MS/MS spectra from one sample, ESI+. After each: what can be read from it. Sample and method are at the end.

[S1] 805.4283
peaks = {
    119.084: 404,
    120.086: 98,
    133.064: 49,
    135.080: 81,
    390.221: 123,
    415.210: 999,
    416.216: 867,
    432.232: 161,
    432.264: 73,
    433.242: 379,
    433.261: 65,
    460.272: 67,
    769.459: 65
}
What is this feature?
No annotation. RT = 358 s

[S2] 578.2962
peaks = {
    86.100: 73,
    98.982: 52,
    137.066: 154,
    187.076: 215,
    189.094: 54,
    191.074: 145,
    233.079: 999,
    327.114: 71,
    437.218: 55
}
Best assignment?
Unassigned. RT = 336 s

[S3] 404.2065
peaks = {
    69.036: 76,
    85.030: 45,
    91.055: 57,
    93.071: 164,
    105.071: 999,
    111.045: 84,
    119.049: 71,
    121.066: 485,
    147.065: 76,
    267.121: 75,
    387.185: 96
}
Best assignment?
Ion formula C22H30NO6+; adduct and structure open. RT = 341 s.
Assigned peaks: 91.055: C7H7+; 93.071: C7H9+; 105.071: C8H9+; 111.045: C6H7O2+; 119.049: C8H7O+; 121.066: C8H9O+; 147.065: C6H11O4+; 267.121: C14H19O5+ (loss of C8H11NO)

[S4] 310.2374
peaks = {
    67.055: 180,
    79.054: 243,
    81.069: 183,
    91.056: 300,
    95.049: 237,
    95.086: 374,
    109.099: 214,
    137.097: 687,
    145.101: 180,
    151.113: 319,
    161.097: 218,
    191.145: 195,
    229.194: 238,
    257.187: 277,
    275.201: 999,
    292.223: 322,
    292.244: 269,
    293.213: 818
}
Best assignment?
Ion formula C18H32NO3+; adduct and structure open. RT = 335 s.
Assigned peaks: 67.055: C5H7+; 79.054: C6H7+; 81.069: C6H9+; 95.049: C6H7O+; 95.086: C7H11+; 137.097: C9H13O+ (loss of C9H19NO2); 145.101: C11H13+ (loss of C7H19NO3); 151.113: C10H15O+ (loss of C8H17NO2); 161.097: C11H13O+ (loss of C7H19NO2); 191.145: C13H19O+ (loss of C5H13NO2); 229.194: C17H25+ (loss of CH7NO3); 275.201: C18H27O2+ (loss of H2O + NH3); 293.213: C18H29O3+ (loss of NH3)

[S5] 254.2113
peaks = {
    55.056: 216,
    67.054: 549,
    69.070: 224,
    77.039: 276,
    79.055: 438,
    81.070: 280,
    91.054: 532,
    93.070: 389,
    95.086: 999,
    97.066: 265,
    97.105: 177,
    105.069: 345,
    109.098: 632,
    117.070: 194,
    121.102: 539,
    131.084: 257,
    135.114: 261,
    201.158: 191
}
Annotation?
Ion formula C15H28NO2+; adduct and structure open. RT = 340 s.
Assigned peaks: 67.054: C5H7+ (loss of C10H21NO2); 69.070: C5H9+ (loss of C10H19NO2); 77.039: C6H5+ (loss of C9H23NO2); 79.055: C6H7+ (loss of C9H21NO2); 81.070: C6H9+ (loss of C9H19NO2); 91.054: C7H7+ (loss of C8H21NO2); 93.070: C7H9+ (loss of C8H19NO2); 95.086: C7H11+ (loss of C8H17NO2); 97.066: C6H9O+ (loss of C9H19NO); 105.069: C8H9+ (loss of C7H19NO2); 117.070: C9H9+ (loss of C6H19NO2); 121.102: C9H13+ (loss of C6H15NO2)

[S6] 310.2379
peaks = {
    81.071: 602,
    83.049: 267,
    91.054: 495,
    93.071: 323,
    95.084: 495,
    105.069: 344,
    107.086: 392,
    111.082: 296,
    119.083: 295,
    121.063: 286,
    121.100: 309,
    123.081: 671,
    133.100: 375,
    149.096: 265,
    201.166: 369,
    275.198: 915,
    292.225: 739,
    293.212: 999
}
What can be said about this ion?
Ion formula C18H32NO3+; adduct and structure open. RT = 320 s.
Assigned peaks: 81.071: C6H9+; 83.049: C5H7O+; 91.054: C7H7+; 93.071: C7H9+; 95.084: C7H11+; 105.069: C8H9+; 107.086: C8H11+; 111.082: C7H11O+ (loss of C11H21NO2); 121.100: C9H13+ (loss of C9H19NO3); 123.081: C8H11O+ (loss of C10H21NO2); 133.100: C10H13+ (loss of C8H19NO3); 149.096: C10H13O+ (loss of C8H19NO2); 292.225: C18H30NO2+ (loss of H2O); 293.212: C18H29O3+ (loss of NH3)

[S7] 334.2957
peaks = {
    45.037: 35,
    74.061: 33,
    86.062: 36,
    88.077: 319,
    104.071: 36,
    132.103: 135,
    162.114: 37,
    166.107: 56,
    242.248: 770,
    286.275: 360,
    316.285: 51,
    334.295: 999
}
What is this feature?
C18H40NO4+; most likely C18H39NO4 as [M+H]+. No structure assigned. RT = 354 s.
Assigned peaks: 74.061: C3H8NO+; 88.077: C4H10NO+; 104.071: C4H10NO2+; 132.103: C6H14NO2+; 166.107: C6H16NO4+ (loss of C12H24); 242.248: C15H32NO+ (loss of C3H8O3); 286.275: C17H36NO2+ (loss of CH4O2); 316.285: C18H38NO3+ (loss of H2O); 334.295: C18H40NO4+ (precursor)
Chance of each structure for C18H39NO4 [M+H]+: CCCCCCCCCCCC[N+]([O-])(CCO)CCOCCO (in silico): 0.12; 3-[2,3-dihydroxypropyl(dodecyl)amino]propane-1,2-diol, CCCCCCCCCCCCN(CC(O)CO)CC(O)CO: 0.11; not listed: 0.77

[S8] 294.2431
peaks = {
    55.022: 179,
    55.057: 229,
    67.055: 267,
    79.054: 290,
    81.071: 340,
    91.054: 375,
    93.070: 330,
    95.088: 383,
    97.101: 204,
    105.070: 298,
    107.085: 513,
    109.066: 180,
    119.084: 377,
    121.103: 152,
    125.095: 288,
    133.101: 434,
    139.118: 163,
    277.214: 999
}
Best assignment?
Ion formula C18H32NO2+; adduct and structure open. RT = 340 s.
Assigned peaks: 67.055: C5H7+; 79.054: C6H7+; 81.071: C6H9+; 91.054: C7H7+; 93.070: C7H9+; 97.101: C7H13+ (loss of C11H19NO2); 105.070: C8H9+ (loss of C10H23NO2); 107.085: C8H11+ (loss of C10H21NO2); 133.101: C10H13+ (loss of C8H19NO2); 277.214: C18H29O2+ (loss of NH3)

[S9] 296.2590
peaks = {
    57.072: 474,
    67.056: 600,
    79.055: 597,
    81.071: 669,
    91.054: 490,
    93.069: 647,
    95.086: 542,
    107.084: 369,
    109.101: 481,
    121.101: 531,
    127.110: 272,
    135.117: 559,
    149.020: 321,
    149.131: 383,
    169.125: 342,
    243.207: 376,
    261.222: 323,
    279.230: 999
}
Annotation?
Ion formula C18H34NO2+; adduct and structure open. RT = 335 s.
Assigned peaks: 67.056: C5H7+; 79.055: C6H7+; 81.071: C6H9+; 91.054: C7H7+; 93.069: C7H9+; 95.086: C7H11+; 109.101: C8H13+ (loss of C10H21NO2); 121.101: C9H13+ (loss of C9H21NO2); 135.117: C10H15+ (loss of C8H19NO2); 149.131: C11H17+ (loss of C7H17NO2); 261.222: C18H29O+ (loss of H2O + NH3); 279.230: C18H31O2+ (loss of NH3)

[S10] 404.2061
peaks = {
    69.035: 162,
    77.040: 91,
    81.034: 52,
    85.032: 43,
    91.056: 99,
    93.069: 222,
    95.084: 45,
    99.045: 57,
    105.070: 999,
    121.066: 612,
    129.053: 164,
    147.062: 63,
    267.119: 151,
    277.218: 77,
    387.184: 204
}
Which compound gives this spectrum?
C22H30NO6+; most likely C22H26O6 as [M+NH4]+. No structure assigned. RT = 350 s.
Assigned peaks: 81.034: C5H5O+; 93.069: C7H9+; 99.045: C5H7O2+; 105.070: C8H9+; 121.066: C8H9O+; 387.184: C22H27O6+ (loss of NH3)
Chance of each structure for C22H26O6 [M+NH4]+: Cc1ccc(C2OC3COC(c4ccc(C)cc4)OC3C(C(O)CO)O2)cc1: 0.47; Cc1ccc(C2OCC(C(O)C(O)C3COC(c4ccc(C)cc4)O3)O2)cc1: 0.09; Cc1ccccc1C1OC2COC(c3ccccc3C)OC2C(C(O)CO)O1: 0.04; Cc1ccc(C2OCC(C3OC(c4ccc(C)cc4)OC3C(O)CO)O2)cc1: 0.03; not listed: 0.37

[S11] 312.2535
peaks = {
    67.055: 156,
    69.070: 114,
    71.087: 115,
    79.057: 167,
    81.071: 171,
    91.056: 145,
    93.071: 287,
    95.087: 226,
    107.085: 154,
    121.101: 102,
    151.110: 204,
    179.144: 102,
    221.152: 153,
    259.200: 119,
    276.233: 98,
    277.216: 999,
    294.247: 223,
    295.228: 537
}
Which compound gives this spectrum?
Level 3: related to the [M+NH4]+ ion of 5-(1,2,4a,5-tetramethyl-7-oxo-3,4,8,8a-tetrahydro-2H-naphthalen-1-yl)-3-methylpentanoic acid, CC1=CC(=O)CC2C1(C)CCC(C)C2(C)CCC(C)CC(=O)O, with -C2H2 (-26.0157 Da). Formula C18H30O3, [M+NH4]+. The link is tentative. RT = 333 s.
Assigned peaks: 67.055: C5H7+; 69.070: C5H9+; 81.071: C6H9+; 93.071: C7H9+; 107.085: C8H11+; 121.101: C9H13+ (loss of C9H21NO3); 151.110: C10H15O+ (loss of C8H19NO2); 179.144: C12H19O+ (loss of C6H15NO2); 277.216: C18H29O2+ (loss of H2O + NH3); 295.228: C18H31O3+ (loss of NH3)

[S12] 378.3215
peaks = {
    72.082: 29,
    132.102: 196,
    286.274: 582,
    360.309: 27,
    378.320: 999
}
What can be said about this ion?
Ion formula C20H44NO5+; adduct and structure open. RT = 349 s.
Assigned peaks: 72.082: C4H10N+; 132.102: C6H14NO2+; 286.274: C17H36NO2+ (loss of C3H8O3); 360.309: C20H42NO4+ (loss of H2O); 378.320: C20H44NO5+ (precursor)
Chance of each structure for C20H44NO5 [M]+: CCCCCCCCCCCC[N+](CCO)(CC(O)CO)CC(O)CO (in silico): 0.20; not listed: 0.80

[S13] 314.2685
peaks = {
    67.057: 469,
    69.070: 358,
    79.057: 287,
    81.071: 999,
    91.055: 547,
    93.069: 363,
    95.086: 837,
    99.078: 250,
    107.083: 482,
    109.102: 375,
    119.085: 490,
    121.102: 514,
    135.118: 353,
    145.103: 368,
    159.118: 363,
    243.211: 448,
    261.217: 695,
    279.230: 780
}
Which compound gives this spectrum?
Ion formula C18H36NO3+; adduct and structure open. RT = 333 s.
Assigned peaks: 69.070: C5H9+; 81.071: C6H9+; 91.055: C7H7+; 93.069: C7H9+; 95.086: C7H11+; 109.102: C8H13+; 119.085: C9H11+ (loss of C9H25NO3); 121.102: C9H13+ (loss of C9H23NO3); 135.118: C10H15+ (loss of C8H21NO3); 145.103: C11H13+ (loss of C7H23NO3); 159.118: C12H15+ (loss of C6H21NO3); 243.211: C18H27+ (loss of H9NO3); 279.230: C18H31O2+ (loss of H2O + NH3)

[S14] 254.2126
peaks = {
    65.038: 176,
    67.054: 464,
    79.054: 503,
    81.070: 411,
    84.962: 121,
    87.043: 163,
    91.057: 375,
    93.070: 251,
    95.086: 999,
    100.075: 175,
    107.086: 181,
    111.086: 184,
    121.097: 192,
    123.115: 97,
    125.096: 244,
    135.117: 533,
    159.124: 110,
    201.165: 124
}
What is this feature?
Ion formula C15H28NO2+; adduct and structure open. RT = 336 s.
Assigned peaks: 65.038: C5H5+ (loss of C10H23NO2); 67.054: C5H7+ (loss of C10H21NO2); 79.054: C6H7+ (loss of C9H21NO2); 81.070: C6H9+ (loss of C9H19NO2); 87.043: C4H7O2+ (loss of C11H21N); 93.070: C7H9+ (loss of C8H19NO2); 95.086: C7H11+ (loss of C8H17NO2); 100.075: C5H10NO+ (loss of C10H18O); 107.086: C8H11+ (loss of C7H17NO2); 125.096: C8H13O+ (loss of C7H15NO); 135.117: C10H15+ (loss of C5H13NO2); 201.165: C15H21+ (loss of 2 H2O + NH3)

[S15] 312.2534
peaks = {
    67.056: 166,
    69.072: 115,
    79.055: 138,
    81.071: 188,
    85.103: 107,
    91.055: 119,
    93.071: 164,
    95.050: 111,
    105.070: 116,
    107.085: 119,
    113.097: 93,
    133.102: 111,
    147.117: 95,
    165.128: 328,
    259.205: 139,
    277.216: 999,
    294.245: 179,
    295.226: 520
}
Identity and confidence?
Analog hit: 5-(1,2,4a,5-tetramethyl-7-oxo-3,4,8,8a-tetrahydro-2H-naphthalen-1-yl)-3-methylpentanoic acid | CC1=CC(=O)CC2C1(C)CCC(C)C2(C)CCC(C)CC(=O)O | [M+NH4]+ | delta -26.0157 | -C2H2. Ion C18H34NO3+, neutral C18H30O3. The link is tentative. RT = 342 s.
Assigned peaks: 67.056: C5H7+; 79.055: C6H7+; 91.055: C7H7+; 93.071: C7H9+; 105.070: C8H9+; 107.085: C8H11+; 133.102: C10H13+ (loss of C8H21NO3); 147.117: C11H15+ (loss of C7H19NO3); 165.128: C11H17O+ (loss of C7H17NO2); 259.205: C18H27O+ (loss of 2 H2O + NH3); 277.216: C18H29O2+ (loss of H2O + NH3); 295.226: C18H31O3+ (loss of NH3)

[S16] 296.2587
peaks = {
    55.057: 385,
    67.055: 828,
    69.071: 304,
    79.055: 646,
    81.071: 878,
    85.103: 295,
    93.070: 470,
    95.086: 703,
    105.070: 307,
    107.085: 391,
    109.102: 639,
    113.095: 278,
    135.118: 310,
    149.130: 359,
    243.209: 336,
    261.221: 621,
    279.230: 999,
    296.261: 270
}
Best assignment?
Ion formula C18H34NO2+; adduct and structure open. RT = 331 s.
Assigned peaks: 67.055: C5H7+; 69.071: C5H9+; 79.055: C6H7+; 81.071: C6H9+; 93.070: C7H9+; 95.086: C7H11+; 105.070: C8H9+ (loss of C10H25NO2); 107.085: C8H11+ (loss of C10H23NO2); 109.102: C8H13+ (loss of C10H21NO2); 135.118: C10H15+ (loss of C8H19NO2); 243.209: C18H27+ (loss of 2 H2O + NH3); 261.221: C18H29O+ (loss of H2O + NH3); 279.230: C18H31O2+ (loss of NH3); 296.261: C18H34NO2+ (precursor)

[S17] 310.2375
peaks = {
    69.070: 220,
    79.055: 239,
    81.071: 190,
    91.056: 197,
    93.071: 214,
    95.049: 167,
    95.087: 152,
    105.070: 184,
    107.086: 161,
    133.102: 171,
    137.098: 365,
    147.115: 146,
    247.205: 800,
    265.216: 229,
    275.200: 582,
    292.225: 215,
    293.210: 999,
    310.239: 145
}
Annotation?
Ion formula C18H32NO3+; adduct and structure open. RT = 352 s.
Assigned peaks: 69.070: C5H9+; 79.055: C6H7+; 81.071: C6H9+; 93.071: C7H9+; 95.049: C6H7O+; 95.087: C7H11+; 105.070: C8H9+; 107.086: C8H11+; 133.102: C10H13+ (loss of C8H19NO3); 137.098: C9H13O+ (loss of C9H19NO2); 247.205: C17H27O+ (loss of CH5NO2); 265.216: C17H29O2+ (loss of CH3NO); 275.200: C18H27O2+ (loss of H2O + NH3); 292.225: C18H30NO2+ (loss of H2O); 293.210: C18H29O3+ (loss of NH3); 310.239: C18H32NO3+ (precursor)

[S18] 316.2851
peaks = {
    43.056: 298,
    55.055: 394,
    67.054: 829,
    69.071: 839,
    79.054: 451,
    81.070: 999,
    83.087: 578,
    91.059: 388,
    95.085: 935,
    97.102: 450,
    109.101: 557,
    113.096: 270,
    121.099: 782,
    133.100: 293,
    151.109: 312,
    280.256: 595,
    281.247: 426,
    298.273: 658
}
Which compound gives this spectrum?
C18H38NO3+; most likely C18H37NO3 as [M+H]+. No structure assigned. RT = 358 s.
Assigned peaks: 55.055: C4H7+; 67.054: C5H7+; 69.071: C5H9+; 79.054: C6H7+; 81.070: C6H9+; 83.087: C6H11+; 95.085: C7H11+; 97.102: C7H13+; 109.101: C8H13+; 113.096: C7H13O+; 133.100: C10H13+ (loss of C8H25NO3); 281.247: C18H33O2+ (loss of H2O + NH3); 298.273: C18H36NO2+ (loss of H2O)

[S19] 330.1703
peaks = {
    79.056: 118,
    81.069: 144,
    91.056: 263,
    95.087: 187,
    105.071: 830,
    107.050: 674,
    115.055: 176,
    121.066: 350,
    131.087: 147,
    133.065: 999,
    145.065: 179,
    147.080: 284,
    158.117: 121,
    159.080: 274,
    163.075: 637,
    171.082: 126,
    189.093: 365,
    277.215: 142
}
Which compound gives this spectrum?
Ion formula C19H24NO4+; adduct and structure open. RT = 353 s.
Assigned peaks: 81.069: C6H9+; 95.087: C7H11+; 105.071: C8H9+; 107.050: C7H7O+; 115.055: C9H7+; 121.066: C8H9O+; 133.065: C9H9O+ (loss of C10H15NO3); 145.065: C10H9O+ (loss of C9H15NO3); 147.080: C10H11O+ (loss of C9H13NO3); 158.117: C8H16NO2+ (loss of C11H8O2); 159.080: C11H11O+ (loss of C8H13NO3); 163.075: C10H11O2+ (loss of C9H13NO2); 171.082: C12H11O+ (loss of C7H13NO3); 189.093: C12H13O2+ (loss of C7H11NO2)

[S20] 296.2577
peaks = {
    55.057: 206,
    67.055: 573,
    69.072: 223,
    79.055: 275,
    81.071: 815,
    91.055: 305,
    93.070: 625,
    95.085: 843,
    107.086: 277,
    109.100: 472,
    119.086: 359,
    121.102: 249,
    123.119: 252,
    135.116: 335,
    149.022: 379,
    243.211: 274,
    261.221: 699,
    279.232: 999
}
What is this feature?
Ion formula C18H34NO2+; adduct and structure open. RT = 316 s.
Assigned peaks: 67.055: C5H7+; 79.055: C6H7+; 91.055: C7H7+; 93.070: C7H9+; 95.085: C7H11+; 107.086: C8H11+ (loss of C10H23NO2); 109.100: C8H13+ (loss of C10H21NO2); 119.086: C9H11+ (loss of C9H23NO2); 121.102: C9H13+ (loss of C9H21NO2); 135.116: C10H15+ (loss of C8H19NO2); 243.211: C18H27+ (loss of 2 H2O + NH3); 261.221: C18H29O+ (loss of H2O + NH3); 279.232: C18H31O2+ (loss of NH3)

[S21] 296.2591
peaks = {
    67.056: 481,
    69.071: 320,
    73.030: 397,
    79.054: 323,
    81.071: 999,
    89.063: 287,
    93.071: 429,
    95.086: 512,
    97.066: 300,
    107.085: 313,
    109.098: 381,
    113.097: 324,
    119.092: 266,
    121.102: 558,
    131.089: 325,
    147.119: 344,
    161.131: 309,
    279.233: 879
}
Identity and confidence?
Ion formula C18H34NO2+; adduct and structure open. RT = 355 s.
Assigned peaks: 69.071: C5H9+; 79.054: C6H7+; 81.071: C6H9+; 93.071: C7H9+; 95.086: C7H11+; 107.085: C8H11+ (loss of C10H23NO2); 113.097: C7H13O+ (loss of C11H21NO); 121.102: C9H13+ (loss of C9H21NO2); 161.131: C12H17+ (loss of C6H17NO2); 279.233: C18H31O2+ (loss of NH3)

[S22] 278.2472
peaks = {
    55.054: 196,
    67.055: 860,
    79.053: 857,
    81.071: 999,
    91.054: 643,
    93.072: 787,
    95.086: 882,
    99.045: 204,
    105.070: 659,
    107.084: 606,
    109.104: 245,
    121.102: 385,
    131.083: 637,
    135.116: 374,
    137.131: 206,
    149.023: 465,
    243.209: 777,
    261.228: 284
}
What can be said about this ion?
Ion formula C18H32NO+; adduct and structure open. RT = 342 s.
Assigned peaks: 55.054: C4H7+; 67.055: C5H7+; 79.053: C6H7+ (loss of C12H25NO); 81.071: C6H9+ (loss of C12H23NO); 91.054: C7H7+ (loss of C11H25NO); 95.086: C7H11+ (loss of C11H21NO); 105.070: C8H9+ (loss of C10H23NO); 121.102: C9H13+ (loss of C9H19NO); 135.116: C10H15+ (loss of C8H17NO); 137.131: C10H17+ (loss of C8H15NO); 243.209: C18H27+ (loss of H2O + NH3)

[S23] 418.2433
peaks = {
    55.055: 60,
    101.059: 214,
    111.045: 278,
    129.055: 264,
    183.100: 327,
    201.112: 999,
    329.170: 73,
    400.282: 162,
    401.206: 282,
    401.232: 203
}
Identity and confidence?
Ion formula C20H36NO8+; adduct and structure open. RT = 316 s.
Assigned peaks: 55.055: C4H7+; 101.059: C5H9O2+; 111.045: C6H7O2+; 129.055: C6H9O3+; 201.112: C10H17O4+

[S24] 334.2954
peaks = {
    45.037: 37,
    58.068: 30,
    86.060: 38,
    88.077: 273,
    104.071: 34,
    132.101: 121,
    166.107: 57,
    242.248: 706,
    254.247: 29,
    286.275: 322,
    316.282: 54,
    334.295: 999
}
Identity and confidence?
C18H40NO4+; most likely C18H39NO4 as [M+H]+. No structure assigned. RT = 351 s.
Assigned peaks: 86.060: C4H8NO+; 88.077: C4H10NO+; 104.071: C4H10NO2+; 132.101: C6H14NO2+; 166.107: C6H16NO4+ (loss of C12H24); 242.248: C15H32NO+ (loss of C3H8O3); 254.247: C16H32NO+ (loss of C2H8O3); 286.275: C17H36NO2+ (loss of CH4O2); 316.282: C18H38NO3+ (loss of H2O); 334.295: C18H40NO4+ (precursor)
Chance of each structure for C18H39NO4 [M+H]+: CCCCCCCCCCCC[N+]([O-])(CCO)CCOCCO (in silico): 0.12; 3-[2,3-dihydroxypropyl(dodecyl)amino]propane-1,2-diol, CCCCCCCCCCCCN(CC(O)CO)CC(O)CO: 0.11; not listed: 0.77

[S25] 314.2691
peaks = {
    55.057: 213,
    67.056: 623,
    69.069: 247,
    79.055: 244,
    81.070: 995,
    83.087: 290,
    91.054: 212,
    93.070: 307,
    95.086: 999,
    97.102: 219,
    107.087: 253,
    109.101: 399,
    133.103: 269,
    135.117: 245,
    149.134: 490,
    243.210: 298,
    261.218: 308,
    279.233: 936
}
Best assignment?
Ion formula C18H36NO3+; adduct and structure open. RT = 355 s.
Assigned peaks: 69.069: C5H9+; 79.055: C6H7+; 81.070: C6H9+; 83.087: C6H11+; 91.054: C7H7+; 93.070: C7H9+; 95.086: C7H11+; 97.102: C7H13+; 107.087: C8H11+; 109.101: C8H13+; 135.117: C10H15+ (loss of C8H21NO3); 149.134: C11H17+ (loss of C7H19NO3); 243.210: C18H27+ (loss of H9NO3); 279.233: C18H31O2+ (loss of H2O + NH3)

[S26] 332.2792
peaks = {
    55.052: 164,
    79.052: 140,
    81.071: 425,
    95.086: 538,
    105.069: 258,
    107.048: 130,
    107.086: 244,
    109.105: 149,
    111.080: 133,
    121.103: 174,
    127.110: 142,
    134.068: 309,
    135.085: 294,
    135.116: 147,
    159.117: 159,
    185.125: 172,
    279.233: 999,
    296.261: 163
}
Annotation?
Ion formula C18H38NO4+; adduct and structure open. RT = 341 s.
Assigned peaks: 81.071: C6H9+; 95.086: C7H11+; 105.069: C8H9+; 107.048: C7H7O+; 107.086: C8H11+; 111.080: C7H11O+; 135.116: C10H15+ (loss of C8H23NO4); 159.117: C12H15+ (loss of C6H23NO4); 279.233: C18H31O2+ (loss of 2 H2O + NH3); 296.261: C18H34NO2+ (loss of 2 H2O)

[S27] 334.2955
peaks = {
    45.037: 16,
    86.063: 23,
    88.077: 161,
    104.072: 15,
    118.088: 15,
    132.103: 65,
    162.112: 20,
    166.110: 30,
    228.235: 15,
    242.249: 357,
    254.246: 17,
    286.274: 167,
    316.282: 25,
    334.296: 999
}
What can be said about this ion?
C18H40NO4+; most likely C18H39NO4 as [M+H]+. No structure assigned. RT = 357 s.
Assigned peaks: 88.077: C4H10NO+; 104.072: C4H10NO2+; 132.103: C6H14NO2+; 162.112: C7H16NO3+ (loss of C11H24O); 242.249: C15H32NO+ (loss of C3H8O3); 254.246: C16H32NO+ (loss of C2H8O3); 286.274: C17H36NO2+ (loss of CH4O2); 316.282: C18H38NO3+ (loss of H2O); 334.296: C18H40NO4+ (precursor)
Chance of each structure for C18H39NO4 [M+H]+: CCCCCCCCCCCC[N+]([O-])(CCO)CCOCCO (in silico): 0.12; 3-[2,3-dihydroxypropyl(dodecyl)amino]propane-1,2-diol, CCCCCCCCCCCCN(CC(O)CO)CC(O)CO: 0.11; not listed: 0.77

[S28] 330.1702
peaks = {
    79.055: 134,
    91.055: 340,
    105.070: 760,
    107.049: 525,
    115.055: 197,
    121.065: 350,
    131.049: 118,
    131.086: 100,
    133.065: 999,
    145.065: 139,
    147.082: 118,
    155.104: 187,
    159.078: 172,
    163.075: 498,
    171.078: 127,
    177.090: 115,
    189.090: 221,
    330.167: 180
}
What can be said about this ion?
Ion formula C19H24NO4+; adduct and structure open. RT = 343 s.
Assigned peaks: 79.055: C6H7+; 91.055: C7H7+; 105.070: C8H9+; 107.049: C7H7O+; 115.055: C9H7+; 121.065: C8H9O+; 131.049: C9H7O+ (loss of C10H17NO3); 131.086: C10H11+ (loss of C9H13NO4); 133.065: C9H9O+ (loss of C10H15NO3); 145.065: C10H9O+ (loss of C9H15NO3); 147.082: C10H11O+ (loss of C9H13NO3); 163.075: C10H11O2+ (loss of C9H13NO2); 177.090: C11H13O2+ (loss of C8H11NO2); 189.090: C12H13O2+ (loss of C7H11NO2); 330.167: C19H24NO4+ (precursor)

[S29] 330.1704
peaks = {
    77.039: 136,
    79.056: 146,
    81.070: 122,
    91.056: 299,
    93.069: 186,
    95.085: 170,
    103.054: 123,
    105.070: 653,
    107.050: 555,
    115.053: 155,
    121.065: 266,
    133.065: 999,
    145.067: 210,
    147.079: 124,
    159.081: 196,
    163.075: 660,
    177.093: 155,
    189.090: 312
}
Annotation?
Level 3: C19H20O4 | [M+NH4]+ | 2,2`-{Methylenebis[(4,1-phenylene)oxymethylene]}bis(oxirane) or isomer | c1cc(OCC2CO2)ccc1Cc1ccc(OCC2CO2)cc1. RT = 351 s.
Assigned peaks: 77.039: C6H5+; 81.070: C6H9+; 91.056: C7H7+; 93.069: C7H9+; 103.054: C8H7+; 107.050: C7H7O+; 115.053: C9H7+; 121.065: C8H9O+; 133.065: C9H9O+ (loss of C10H15NO3); 147.079: C10H11O+ (loss of C9H13NO3); 159.081: C11H11O+ (loss of C8H13NO3); 163.075: C10H11O2+ (loss of C9H13NO2); 189.090: C12H13O2+ (loss of C7H11NO2)

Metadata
Source given for the study: unidentified soil organisms
Instrument: TripleTOF 5600
Material: soil
Method: positive mode, TripleTOF 5600
Dataset: Nitrogen deposition soil samples
Tags: untargeted soil metabolomics
